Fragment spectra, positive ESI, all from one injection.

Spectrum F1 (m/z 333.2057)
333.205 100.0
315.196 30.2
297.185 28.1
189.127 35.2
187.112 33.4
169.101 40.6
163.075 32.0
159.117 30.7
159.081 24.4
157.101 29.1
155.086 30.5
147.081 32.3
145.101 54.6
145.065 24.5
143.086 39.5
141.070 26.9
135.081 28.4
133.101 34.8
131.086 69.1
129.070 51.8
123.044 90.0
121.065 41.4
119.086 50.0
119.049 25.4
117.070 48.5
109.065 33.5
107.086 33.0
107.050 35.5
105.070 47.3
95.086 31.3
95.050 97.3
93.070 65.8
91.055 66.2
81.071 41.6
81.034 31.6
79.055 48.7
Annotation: C20H29O4+; most likely C20H28O4 as [M+H]+. No structure assigned. tR 6.8 min.
Annotated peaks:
  79.055: C6H7+
  81.034: C5H5O+
  81.071: C6H9+
  91.055: C7H7+
  93.070: C7H9+
  95.050: C6H7O+
  95.086: C7H11+
  105.070: C8H9+
  107.050: C7H7O+
  107.086: C8H11+
  109.065: C7H9O+
  117.070: C9H9+
  119.049: C8H7O+
  119.086: C9H11+
  121.065: C8H9O+
  123.044: C7H7O2+
  129.070: C10H9+
  131.086: C10H11+
  133.101: C10H13+
  135.081: C9H11O+
  141.070: C11H9+
  143.086: C11H11+
  145.065: C10H9O+
  145.101: C11H13+
  147.081: C10H11O+
  155.086: C12H11+
  157.101: C12H13+
  159.081: C11H11O+
  159.117: C12H15+
  163.075: C10H11O2+
  169.101: C13H13+
  187.112: C13H15O+
  189.127: C13H17O+
  297.185: C20H25O2+ (2 H2O lost)
  315.196: C20H27O3+ (H2O lost)
  333.205: C20H29O4+ precursor

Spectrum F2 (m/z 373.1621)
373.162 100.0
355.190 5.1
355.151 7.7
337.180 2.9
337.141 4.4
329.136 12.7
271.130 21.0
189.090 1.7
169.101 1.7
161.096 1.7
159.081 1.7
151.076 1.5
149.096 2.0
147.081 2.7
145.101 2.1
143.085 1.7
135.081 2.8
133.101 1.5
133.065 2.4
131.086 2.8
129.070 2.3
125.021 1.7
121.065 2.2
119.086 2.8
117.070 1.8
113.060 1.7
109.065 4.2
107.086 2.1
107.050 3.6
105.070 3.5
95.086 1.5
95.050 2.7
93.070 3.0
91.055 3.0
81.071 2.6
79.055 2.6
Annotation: C19H26NaO6+; most likely C19H26O6 as [M+Na]+. No structure assigned. tR 6.8 min.
Annotated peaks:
  79.055: C6H7+
  81.071: C6H9+
  91.055: C7H7+
  93.070: C7H9+
  95.050: C6H7O+
  95.086: C7H11+
  105.070: C8H9+
  107.050: C7H7O+
  107.086: C8H11+
  109.065: C7H9O+
  113.060: C6H9O2+
  117.070: C9H9+
  119.086: C9H11+
  121.065: C8H9O+
  125.021: C4H6NaO3+
  129.070: C10H9+
  131.086: C10H11+
  133.065: C9H9O+
  133.101: C10H13+
  135.081: C9H11O+
  143.085: C11H11+
  145.101: C11H13+
  147.081: C10H11O+
  149.096: C10H13O+
  151.076: C9H11O2+
  159.081: C11H11O+
  161.096: C11H13O+
  169.101: C13H13+
  271.130: C15H20NaO3+
  329.136: C17H22NaO5+ (C2H4O lost)
  355.151: C19H24NaO5+ (H2O lost)
  373.162: C19H26NaO6+ precursor

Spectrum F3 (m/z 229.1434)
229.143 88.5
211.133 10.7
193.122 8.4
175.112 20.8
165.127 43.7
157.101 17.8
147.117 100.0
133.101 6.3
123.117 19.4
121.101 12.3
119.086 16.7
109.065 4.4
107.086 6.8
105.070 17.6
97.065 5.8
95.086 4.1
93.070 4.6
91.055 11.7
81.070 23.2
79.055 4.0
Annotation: C12H20O4, [M+H]+: FA 12:2;O2 or an isomer (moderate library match). Only the carbons, unsaturation and extra oxygens of the chain are known. tR 6.8 min.
Annotated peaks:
  79.055: C6H7+
  81.070: C6H9+
  91.055: C7H7+
  93.070: C7H9+
  95.086: C7H11+
  97.065: C6H9O+
  105.070: C8H9+
  107.086: C8H11+
  109.065: C7H9O+
  119.086: C9H11+
  121.101: C9H13+
  123.117: C9H15+
  133.101: C10H13+ (C2H8O4 lost)
  147.117: C11H15+ (CH6O4 lost)
  157.101: C12H13+ (H8O4 lost)
  165.127: C11H17O+ (CH2O2 + H2O lost)
  175.112: C12H15O+ (3 H2O lost)
  193.122: C12H17O2+ (2 H2O lost)
  229.143: C12H21O4+ precursor

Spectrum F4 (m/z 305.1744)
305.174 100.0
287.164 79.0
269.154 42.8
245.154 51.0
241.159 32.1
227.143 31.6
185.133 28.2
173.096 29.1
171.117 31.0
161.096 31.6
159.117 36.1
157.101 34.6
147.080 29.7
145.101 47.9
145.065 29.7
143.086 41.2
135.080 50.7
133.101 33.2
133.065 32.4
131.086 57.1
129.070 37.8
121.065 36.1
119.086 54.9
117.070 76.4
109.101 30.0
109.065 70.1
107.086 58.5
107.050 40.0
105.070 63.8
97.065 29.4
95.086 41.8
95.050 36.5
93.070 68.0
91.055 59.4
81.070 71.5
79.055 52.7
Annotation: Composition C18H25O4+; not identified further. tR 6.8 min.
Annotated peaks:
  79.055: C6H7+
  81.070: C6H9+
  91.055: C7H7+
  93.070: C7H9+
  95.050: C6H7O+
  95.086: C7H11+
  97.065: C6H9O+
  105.070: C8H9+
  107.050: C7H7O+
  107.086: C8H11+
  109.065: C7H9O+
  109.101: C8H13+
  117.070: C9H9+
  119.086: C9H11+
  121.065: C8H9O+
  129.070: C10H9+
  131.086: C10H11+
  133.065: C9H9O+
  133.101: C10H13+
  135.080: C9H11O+
  143.086: C11H11+
  145.065: C10H9O+
  145.101: C11H13+
  147.080: C10H11O+
  157.101: C12H13+
  159.117: C12H15+
  161.096: C11H13O+
  171.117: C13H15+
  173.096: C12H13O+
  185.133: C14H17+
  227.143: C16H19O+ (C2H6O3 lost)
  241.159: C17H21O+ (CH2O2 + H2O lost)
  245.154: C16H21O2+ (C2H4O2 lost)
  269.154: C18H21O2+ (2 H2O lost)
  287.164: C18H23O3+ (H2O lost)
  305.174: C18H25O4+ precursor

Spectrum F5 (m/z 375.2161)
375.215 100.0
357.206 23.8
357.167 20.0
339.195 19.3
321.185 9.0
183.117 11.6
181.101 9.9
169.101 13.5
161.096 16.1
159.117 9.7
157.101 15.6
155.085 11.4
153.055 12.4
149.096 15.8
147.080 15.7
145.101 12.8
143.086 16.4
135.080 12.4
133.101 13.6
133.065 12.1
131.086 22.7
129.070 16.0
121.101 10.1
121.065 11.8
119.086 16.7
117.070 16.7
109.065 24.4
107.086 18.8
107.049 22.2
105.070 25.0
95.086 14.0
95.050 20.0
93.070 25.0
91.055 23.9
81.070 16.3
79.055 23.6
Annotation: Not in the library, but it fragments like Bufarenogin (CC12CCC(O)CC1CCC1C2C(=O)C(O)C2(C)C(c3ccc(=O)oc3)CCC12O) offset by -42.0106 = -C2H2O. Formula C22H30O5, [M+H]+. Treat the relationship as a lead only. tR 6.9 min.
Annotated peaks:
  79.055: C6H7+
  81.070: C6H9+
  91.055: C7H7+
  93.070: C7H9+
  95.050: C6H7O+
  95.086: C7H11+
  105.070: C8H9+
  107.049: C7H7O+
  107.086: C8H11+
  109.065: C7H9O+
  117.070: C9H9+
  119.086: C9H11+
  121.065: C8H9O+
  121.101: C9H13+
  129.070: C10H9+
  131.086: C10H11+
  133.065: C9H9O+
  133.101: C10H13+
  135.080: C9H11O+
  143.086: C11H11+
  145.101: C11H13+
  147.080: C10H11O+
  149.096: C10H13O+
  155.085: C12H11+
  157.101: C12H13+
  159.117: C12H15+
  161.096: C11H13O+
  169.101: C13H13+
  183.117: C14H15+
  357.206: C22H29O4+ (H2O lost)
  375.215: C22H31O5+ precursor

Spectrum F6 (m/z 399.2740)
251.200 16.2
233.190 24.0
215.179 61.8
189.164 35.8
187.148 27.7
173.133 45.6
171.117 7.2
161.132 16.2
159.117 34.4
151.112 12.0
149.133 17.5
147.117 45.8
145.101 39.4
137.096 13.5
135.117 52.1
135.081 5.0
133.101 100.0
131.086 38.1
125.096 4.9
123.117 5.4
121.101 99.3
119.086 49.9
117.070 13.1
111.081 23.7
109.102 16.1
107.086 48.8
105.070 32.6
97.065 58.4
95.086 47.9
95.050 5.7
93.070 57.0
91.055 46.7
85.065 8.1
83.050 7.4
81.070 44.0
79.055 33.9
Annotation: C22H39O6+; most likely C22H38O6 as [M+H]+. No structure assigned. tR 6.9 min.
Annotated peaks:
  79.055: C6H7+
  81.070: C6H9+
  83.050: C5H7O+
  85.065: C5H9O+
  91.055: C7H7+
  93.070: C7H9+
  95.050: C6H7O+
  95.086: C7H11+
  97.065: C6H9O+
  105.070: C8H9+
  107.086: C8H11+
  109.102: C8H13+
  111.081: C7H11O+
  117.070: C9H9+
  119.086: C9H11+
  121.101: C9H13+
  123.117: C9H15+
  125.096: C8H13O+
  131.086: C10H11+
  133.101: C10H13+
  135.081: C9H11O+
  135.117: C10H15+
  137.096: C9H13O+
  145.101: C11H13+
  147.117: C11H15+
  149.133: C11H17+
  151.112: C10H15O+
  159.117: C12H15+
  161.132: C12H17+
  171.117: C13H15+
  173.133: C13H17+
  187.148: C14H19+
  189.164: C14H21+
  215.179: C16H23+
  233.190: C16H25O+
  251.200: C16H27O2+

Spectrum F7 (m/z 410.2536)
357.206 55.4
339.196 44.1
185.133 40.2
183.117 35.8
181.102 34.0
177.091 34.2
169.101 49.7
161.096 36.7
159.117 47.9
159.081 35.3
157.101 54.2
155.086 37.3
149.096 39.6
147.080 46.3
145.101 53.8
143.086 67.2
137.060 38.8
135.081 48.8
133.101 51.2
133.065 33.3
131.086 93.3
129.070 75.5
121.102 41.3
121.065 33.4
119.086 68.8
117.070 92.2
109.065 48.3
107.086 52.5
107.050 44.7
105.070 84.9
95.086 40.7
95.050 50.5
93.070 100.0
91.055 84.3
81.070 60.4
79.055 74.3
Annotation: C22H36NO6+; most likely C22H32O6 as [M+NH4]+. No structure assigned. tR 6.9 min.
Annotated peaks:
  79.055: C6H7+
  81.070: C6H9+
  91.055: C7H7+
  93.070: C7H9+
  95.050: C6H7O+
  95.086: C7H11+
  105.070: C8H9+
  107.050: C7H7O+
  107.086: C8H11+
  109.065: C7H9O+
  117.070: C9H9+
  119.086: C9H11+
  121.065: C8H9O+
  121.102: C9H13+
  129.070: C10H9+
  131.086: C10H11+
  133.065: C9H9O+
  133.101: C10H13+
  135.081: C9H11O+
  137.060: C8H9O2+
  143.086: C11H11+
  145.101: C11H13+
  147.080: C10H11O+
  149.096: C10H13O+
  155.086: C12H11+
  157.101: C12H13+
  159.081: C11H11O+
  159.117: C12H15+
  161.096: C11H13O+
  169.101: C13H13+
  177.091: C11H13O2+
  181.102: C14H13+
  183.117: C14H15+
  185.133: C14H17+
  339.196: C22H27O3+ (H9NO3 lost)
  357.206: C22H29O4+ (2 H2O + NH3 lost)
Structure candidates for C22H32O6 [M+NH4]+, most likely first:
  10-hydroperoxy-h4-neuroprostane, CCC=CCC1C2CC(OO2)C1C=CC(CC=CCC=CCCC(=O)O)OO 0.09
  11-Hydroperoxy-H4-neuroprostane, CCC=CCC=CCC=CCC(C=CC1C2CC(OO2)C1CCC(=O)O)OO 0.09
  CCC=CCC=CCC(C=CC1C2CC(OO2)C1CC=CCCC(=O)O)OO 0.04
  CCC=CCC=CCC=CC=CC1CC(C(CC=CCCC(=O)O)OO)OO1 0.03
  something else 0.75

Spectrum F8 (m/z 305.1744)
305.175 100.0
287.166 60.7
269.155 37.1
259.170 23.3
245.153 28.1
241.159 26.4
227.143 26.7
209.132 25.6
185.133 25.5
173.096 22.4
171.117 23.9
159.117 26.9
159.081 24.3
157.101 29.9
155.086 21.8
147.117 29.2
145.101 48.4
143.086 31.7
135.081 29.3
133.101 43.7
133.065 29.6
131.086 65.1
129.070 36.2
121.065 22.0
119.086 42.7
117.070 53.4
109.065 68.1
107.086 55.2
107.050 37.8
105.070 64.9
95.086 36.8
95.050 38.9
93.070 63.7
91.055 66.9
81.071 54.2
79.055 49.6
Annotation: Composition C18H25O4+; not identified further. tR 6.9 min.
Annotated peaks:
  79.055: C6H7+
  81.071: C6H9+
  91.055: C7H7+
  93.070: C7H9+
  95.050: C6H7O+
  95.086: C7H11+
  105.070: C8H9+
  107.050: C7H7O+
  107.086: C8H11+
  109.065: C7H9O+
  117.070: C9H9+
  119.086: C9H11+
  121.065: C8H9O+
  129.070: C10H9+
  131.086: C10H11+
  133.065: C9H9O+
  133.101: C10H13+
  135.081: C9H11O+
  143.086: C11H11+
  145.101: C11H13+
  147.117: C11H15+
  155.086: C12H11+
  157.101: C12H13+
  159.081: C11H11O+
  159.117: C12H15+
  171.117: C13H15+
  173.096: C12H13O+
  185.133: C14H17+
  209.132: C16H17+ (C2H8O4 lost)
  227.143: C16H19O+ (C2H6O3 lost)
  241.159: C17H21O+ (CH2O2 + H2O lost)
  245.153: C16H21O2+ (C2H4O2 lost)
  259.170: C17H23O2+ (CH2O2 lost)
  269.155: C18H21O2+ (2 H2O lost)
  305.175: C18H25O4+ precursor

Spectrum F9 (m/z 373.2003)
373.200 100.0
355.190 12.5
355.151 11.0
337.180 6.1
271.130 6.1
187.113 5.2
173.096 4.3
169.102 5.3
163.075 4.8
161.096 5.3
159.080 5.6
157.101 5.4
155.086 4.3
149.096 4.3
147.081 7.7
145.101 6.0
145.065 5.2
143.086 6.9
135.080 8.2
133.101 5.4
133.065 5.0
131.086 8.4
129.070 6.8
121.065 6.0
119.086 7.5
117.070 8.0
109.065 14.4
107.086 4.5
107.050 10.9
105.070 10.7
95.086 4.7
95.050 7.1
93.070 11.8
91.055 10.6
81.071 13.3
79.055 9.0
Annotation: Composition C22H29O5+; not identified further. tR 7.0 min.
Annotated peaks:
  79.055: C6H7+
  81.071: C6H9+
  91.055: C7H7+
  93.070: C7H9+
  95.050: C6H7O+
  95.086: C7H11+
  105.070: C8H9+
  107.050: C7H7O+
  107.086: C8H11+
  109.065: C7H9O+
  117.070: C9H9+
  119.086: C9H11+
  121.065: C8H9O+
  129.070: C10H9+
  131.086: C10H11+
  133.065: C9H9O+
  133.101: C10H13+
  135.080: C9H11O+
  143.086: C11H11+
  145.065: C10H9O+
  145.101: C11H13+
  147.081: C10H11O+
  149.096: C10H13O+
  155.086: C12H11+
  157.101: C12H13+
  159.080: C11H11O+
  161.096: C11H13O+
  163.075: C10H11O2+
  169.102: C13H13+
  173.096: C12H13O+
  187.113: C13H15O+
  337.180: C22H25O3+ (2 H2O lost)
  355.190: C22H27O4+ (H2O lost)
  373.200: C22H29O5+ precursor

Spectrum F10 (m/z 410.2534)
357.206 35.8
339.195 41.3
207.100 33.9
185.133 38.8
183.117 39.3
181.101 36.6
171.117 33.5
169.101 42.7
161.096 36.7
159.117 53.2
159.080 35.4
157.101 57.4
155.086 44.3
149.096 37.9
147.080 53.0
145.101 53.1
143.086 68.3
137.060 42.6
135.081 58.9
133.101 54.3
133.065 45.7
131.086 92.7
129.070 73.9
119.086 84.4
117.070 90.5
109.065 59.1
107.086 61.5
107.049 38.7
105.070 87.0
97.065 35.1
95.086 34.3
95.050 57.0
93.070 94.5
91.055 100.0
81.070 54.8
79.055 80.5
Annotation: C22H36NO6+; most likely C22H32O6 as [M+NH4]+. No structure assigned. tR 7.0 min.
Annotated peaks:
  79.055: C6H7+
  81.070: C6H9+
  91.055: C7H7+
  93.070: C7H9+
  95.050: C6H7O+
  95.086: C7H11+
  97.065: C6H9O+
  105.070: C8H9+
  107.049: C7H7O+
  107.086: C8H11+
  109.065: C7H9O+
  117.070: C9H9+
  119.086: C9H11+
  129.070: C10H9+
  131.086: C10H11+
  133.065: C9H9O+
  133.101: C10H13+
  135.081: C9H11O+
  137.060: C8H9O2+
  143.086: C11H11+
  145.101: C11H13+
  147.080: C10H11O+
  149.096: C10H13O+
  155.086: C12H11+
  157.101: C12H13+
  159.080: C11H11O+
  159.117: C12H15+
  161.096: C11H13O+
  169.101: C13H13+
  171.117: C13H15+
  181.101: C14H13+
  183.117: C14H15+
  185.133: C14H17+
  339.195: C22H27O3+ (H9NO3 lost)
  357.206: C22H29O4+ (2 H2O + NH3 lost)
Structure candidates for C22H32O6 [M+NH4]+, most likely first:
  10-hydroperoxy-h4-neuroprostane, CCC=CCC1C2CC(OO2)C1C=CC(CC=CCC=CCCC(=O)O)OO 0.09
  11-Hydroperoxy-H4-neuroprostane, CCC=CCC=CCC=CCC(C=CC1C2CC(OO2)C1CCC(=O)O)OO 0.09
  CCC=CCC=CCC(C=CC1C2CC(OO2)C1CC=CCCC(=O)O)OO 0.04
  CCC=CCC=CCC=CC=CC1CC(C(CC=CCCC(=O)O)OO)OO1 0.03
  something else 0.75

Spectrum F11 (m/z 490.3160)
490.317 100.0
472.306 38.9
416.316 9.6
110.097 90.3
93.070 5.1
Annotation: Composition C28H44NO6+; not identified further. tR 7.0 min.
Annotated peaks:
  93.070: C7H9+
  110.097: C7H12N+
  416.316: C26H42NO3+ (C2H2O3 lost)
  472.306: C28H42NO5+ (H2O lost)
  490.317: C28H44NO6+ precursor

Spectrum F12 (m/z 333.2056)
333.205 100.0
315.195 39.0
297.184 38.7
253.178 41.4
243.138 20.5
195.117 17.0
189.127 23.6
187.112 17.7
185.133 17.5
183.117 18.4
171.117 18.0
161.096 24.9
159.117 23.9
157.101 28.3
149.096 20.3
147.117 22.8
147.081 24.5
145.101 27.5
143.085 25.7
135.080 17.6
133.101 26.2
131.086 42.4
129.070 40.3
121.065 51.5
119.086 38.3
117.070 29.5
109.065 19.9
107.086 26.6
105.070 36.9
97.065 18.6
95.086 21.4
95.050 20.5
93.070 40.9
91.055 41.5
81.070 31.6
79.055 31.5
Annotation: Composition C20H29O4+; not identified further. tR 7.0 min.
Annotated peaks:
  79.055: C6H7+
  81.070: C6H9+
  91.055: C7H7+
  93.070: C7H9+
  95.050: C6H7O+
  95.086: C7H11+
  97.065: C6H9O+
  105.070: C8H9+
  107.086: C8H11+
  109.065: C7H9O+
  117.070: C9H9+
  119.086: C9H11+
  121.065: C8H9O+
  129.070: C10H9+
  131.086: C10H11+
  133.101: C10H13+
  135.080: C9H11O+
  143.085: C11H11+
  145.101: C11H13+
  147.081: C10H11O+
  147.117: C11H15+
  149.096: C10H13O+
  157.101: C12H13+
  159.117: C12H15+
  161.096: C11H13O+
  171.117: C13H15+
  183.117: C14H15+
  185.133: C14H17+
  187.112: C13H15O+
  189.127: C13H17O+
  243.138: C16H19O2+ (C4H10O2 lost)
  297.184: C20H25O2+ (2 H2O lost)
  315.195: C20H27O3+ (H2O lost)
  333.205: C20H29O4+ precursor

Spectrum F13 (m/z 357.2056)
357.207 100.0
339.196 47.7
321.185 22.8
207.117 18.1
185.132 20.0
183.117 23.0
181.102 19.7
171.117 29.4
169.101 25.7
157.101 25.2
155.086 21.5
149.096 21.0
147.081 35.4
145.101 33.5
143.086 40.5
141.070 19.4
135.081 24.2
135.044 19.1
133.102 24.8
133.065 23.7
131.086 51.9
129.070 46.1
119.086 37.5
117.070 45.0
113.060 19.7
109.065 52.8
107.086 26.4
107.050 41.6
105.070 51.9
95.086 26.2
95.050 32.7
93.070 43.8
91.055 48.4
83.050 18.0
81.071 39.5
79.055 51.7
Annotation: Composition C22H29O4+; not identified further. May be an in-source fragment of F10. tR 7.0 min.
Annotated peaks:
  79.055: C6H7+
  81.071: C6H9+
  83.050: C5H7O+
  91.055: C7H7+
  93.070: C7H9+
  95.050: C6H7O+
  95.086: C7H11+
  105.070: C8H9+
  107.050: C7H7O+
  107.086: C8H11+
  109.065: C7H9O+
  113.060: C6H9O2+
  117.070: C9H9+
  119.086: C9H11+
  129.070: C10H9+
  131.086: C10H11+
  133.065: C9H9O+
  133.102: C10H13+
  135.044: C8H7O2+
  135.081: C9H11O+
  141.070: C11H9+
  143.086: C11H11+
  145.101: C11H13+
  147.081: C10H11O+
  149.096: C10H13O+
  155.086: C12H11+
  157.101: C12H13+
  169.101: C13H13+
  171.117: C13H15+
  181.102: C14H13+
  183.117: C14H15+
  185.132: C14H17+
  207.117: C16H15+
  321.185: C22H25O2+ (2 H2O lost)
  339.196: C22H27O3+ (H2O lost)
  357.207: C22H29O4+ precursor

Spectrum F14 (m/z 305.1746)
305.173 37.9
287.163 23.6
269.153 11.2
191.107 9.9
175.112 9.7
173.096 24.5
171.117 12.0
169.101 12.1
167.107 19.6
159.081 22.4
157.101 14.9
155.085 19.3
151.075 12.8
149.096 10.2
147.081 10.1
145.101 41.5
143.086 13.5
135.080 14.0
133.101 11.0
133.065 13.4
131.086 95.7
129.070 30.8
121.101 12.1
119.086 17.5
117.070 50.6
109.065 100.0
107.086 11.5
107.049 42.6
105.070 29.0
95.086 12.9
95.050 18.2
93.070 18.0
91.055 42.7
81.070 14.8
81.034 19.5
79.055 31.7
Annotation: Composition C18H25O4+; not identified further. tR 7.0 min.
Annotated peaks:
  79.055: C6H7+
  81.034: C5H5O+
  81.070: C6H9+
  91.055: C7H7+
  93.070: C7H9+
  95.050: C6H7O+
  95.086: C7H11+
  105.070: C8H9+
  107.049: C7H7O+
  107.086: C8H11+
  109.065: C7H9O+
  117.070: C9H9+
  119.086: C9H11+
  121.101: C9H13+
  129.070: C10H9+
  131.086: C10H11+
  133.065: C9H9O+
  133.101: C10H13+
  135.080: C9H11O+
  143.086: C11H11+
  145.101: C11H13+
  147.081: C10H11O+
  149.096: C10H13O+
  151.075: C9H11O2+
  155.085: C12H11+
  157.101: C12H13+
  159.081: C11H11O+
  167.107: C10H15O2+
  169.101: C13H13+
  171.117: C13H15+
  173.096: C12H13O+
  175.112: C12H15O+
  191.107: C12H15O2+
  269.153: C18H21O2+ (2 H2O lost)
  305.173: C18H25O4+ precursor

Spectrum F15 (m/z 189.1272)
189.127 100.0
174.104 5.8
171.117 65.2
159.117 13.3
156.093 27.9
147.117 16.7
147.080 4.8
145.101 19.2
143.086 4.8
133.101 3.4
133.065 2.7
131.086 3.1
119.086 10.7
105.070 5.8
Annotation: Composition C13H17O+; not identified further. tR 7.1 min.
Annotated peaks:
  105.070: C8H9+ (C5H8O lost)
  119.086: C9H11+ (C4H6O lost)
  131.086: C10H11+ (C3H6O lost)
  133.065: C9H9O+ (C4H8 lost)
  133.101: C10H13+ (C3H4O lost)
  143.086: C11H11+ (C2H6O lost)
  145.101: C11H13+ (C2H4O lost)
  147.080: C10H11O+ (C3H6 lost)
  147.117: C11H15+ (C2H2O lost)
  156.093: C12H12+•
  159.117: C12H15+ (CH2O lost)
  171.117: C13H15+ (H2O lost)
  189.127: C13H17O+ precursor

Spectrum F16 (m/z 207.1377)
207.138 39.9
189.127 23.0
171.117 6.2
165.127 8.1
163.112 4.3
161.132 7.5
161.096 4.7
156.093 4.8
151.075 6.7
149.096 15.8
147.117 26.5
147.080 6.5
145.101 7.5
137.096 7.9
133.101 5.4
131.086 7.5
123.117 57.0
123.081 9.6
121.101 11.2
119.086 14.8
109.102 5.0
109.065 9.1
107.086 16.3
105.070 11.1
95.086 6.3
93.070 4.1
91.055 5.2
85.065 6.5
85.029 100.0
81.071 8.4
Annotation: Composition C13H19O2+; not identified further. tR 7.1 min.
Annotated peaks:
  81.071: C6H9+
  85.029: C4H5O2+
  85.065: C5H9O+
  91.055: C7H7+
  93.070: C7H9+
  95.086: C7H11+
  105.070: C8H9+
  107.086: C8H11+
  109.065: C7H9O+ (C6H10O lost)
  109.102: C8H13+ (C5H6O2 lost)
  119.086: C9H11+ (C4H8O2 lost)
  121.101: C9H13+ (C4H6O2 lost)
  123.081: C8H11O+ (C5H8O lost)
  123.117: C9H15+ (C4H4O2 lost)
  131.086: C10H11+ (C3H8O2 lost)
  133.101: C10H13+ (C3H6O2 lost)
  137.096: C9H13O+ (C4H6O lost)
  145.101: C11H13+ (C2H6O2 lost)
  147.080: C10H11O+ (C3H8O lost)
  147.117: C11H15+ (C2H4O2 lost)
  149.096: C10H13O+ (C3H6O lost)
  151.075: C9H11O2+ (C4H8 lost)
  161.096: C11H13O+ (C2H6O lost)
  161.132: C12H17+ (CH2O2 lost)
  163.112: C11H15O+ (C2H4O lost)
  165.127: C11H17O+ (C2H2O lost)
  171.117: C13H15+ (2 H2O lost)
  189.127: C13H17O+ (H2O lost)
  207.138: C13H19O2+ precursor

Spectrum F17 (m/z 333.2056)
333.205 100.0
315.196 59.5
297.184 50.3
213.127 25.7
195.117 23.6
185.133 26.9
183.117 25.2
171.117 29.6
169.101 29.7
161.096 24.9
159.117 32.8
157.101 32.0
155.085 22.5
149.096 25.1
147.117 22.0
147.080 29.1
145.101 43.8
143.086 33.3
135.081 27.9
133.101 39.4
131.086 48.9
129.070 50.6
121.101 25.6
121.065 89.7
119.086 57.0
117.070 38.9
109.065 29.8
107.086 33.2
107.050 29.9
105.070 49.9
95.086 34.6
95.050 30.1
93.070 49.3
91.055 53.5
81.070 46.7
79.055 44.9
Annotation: Composition C20H29O4+; not identified further. tR 7.2 min.
Annotated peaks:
  79.055: C6H7+
  81.070: C6H9+
  91.055: C7H7+
  93.070: C7H9+
  95.050: C6H7O+
  95.086: C7H11+
  105.070: C8H9+
  107.050: C7H7O+
  107.086: C8H11+
  109.065: C7H9O+
  117.070: C9H9+
  119.086: C9H11+
  121.065: C8H9O+
  121.101: C9H13+
  129.070: C10H9+
  131.086: C10H11+
  133.101: C10H13+
  135.081: C9H11O+
  143.086: C11H11+
  145.101: C11H13+
  147.080: C10H11O+
  147.117: C11H15+
  149.096: C10H13O+
  155.085: C12H11+
  157.101: C12H13+
  159.117: C12H15+
  161.096: C11H13O+
  169.101: C13H13+
  171.117: C13H15+
  183.117: C14H15+
  185.133: C14H17+
  213.127: C15H17O+
  315.196: C20H27O3+ (H2O lost)
  333.205: C20H29O4+ precursor

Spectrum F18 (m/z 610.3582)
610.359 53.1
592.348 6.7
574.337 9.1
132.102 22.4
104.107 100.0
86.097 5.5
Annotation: Precursor ion composition C32H52NO10+; no structure assigned. tR 7.2 min.
Annotated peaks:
  86.097: C5H12N+
  104.107: C5H14NO+
  132.102: C6H14NO2+
  574.337: C32H48NO8+ (2 H2O lost)
  592.348: C32H50NO9+ (H2O lost)
  610.359: C32H52NO10+ precursor

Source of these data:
Organism listed for the study: Lingulodinium
MS platform: Q Exactive
Method: positive mode
Material: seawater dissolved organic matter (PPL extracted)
Setting: coastal pier, red tide bloom
Title: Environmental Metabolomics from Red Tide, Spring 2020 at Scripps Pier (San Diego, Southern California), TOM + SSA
